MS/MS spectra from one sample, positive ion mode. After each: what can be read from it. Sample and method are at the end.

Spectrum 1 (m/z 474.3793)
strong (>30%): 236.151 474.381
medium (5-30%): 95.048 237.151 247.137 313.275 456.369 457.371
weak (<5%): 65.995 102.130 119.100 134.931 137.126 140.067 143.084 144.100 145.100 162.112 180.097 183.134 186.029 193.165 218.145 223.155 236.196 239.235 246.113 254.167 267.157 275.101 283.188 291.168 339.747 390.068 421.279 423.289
lyso-DGTS or lyso-DGTA betaine lipid; LDGTS 16:0; C26H51NO6; [M+H]+. The spectrum gives chain length, not branching or attachment site. Elutes at 6.7 min.
Peak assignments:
- 474.381 = C26H52NO6+ (precursor)
- 456.369 = C26H50NO5+ (H2O lost)
- 313.275 = C19H37O3+ (C7H15NO3 lost)
- 236.151 = C10H22NO5+

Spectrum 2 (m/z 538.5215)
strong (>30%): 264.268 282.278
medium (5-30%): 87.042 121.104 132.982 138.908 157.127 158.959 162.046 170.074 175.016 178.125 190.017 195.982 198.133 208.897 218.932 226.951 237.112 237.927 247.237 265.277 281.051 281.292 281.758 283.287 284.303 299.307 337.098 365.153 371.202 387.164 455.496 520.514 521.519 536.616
[M+H]+ of Cer 18:1;O2/16:0, C34H67NO3 (rule-based lipid annotation). Elutes at 11.0 min.
Peak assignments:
- 282.278 = C18H36NO+
- 264.268 = C18H34N+

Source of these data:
Sample origin: Porites
Mass spectrometer: maXis
Study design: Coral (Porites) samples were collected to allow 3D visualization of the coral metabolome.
Sample: material: coral tissue
Project: 3D Coral Metabolomics
Tags: coral
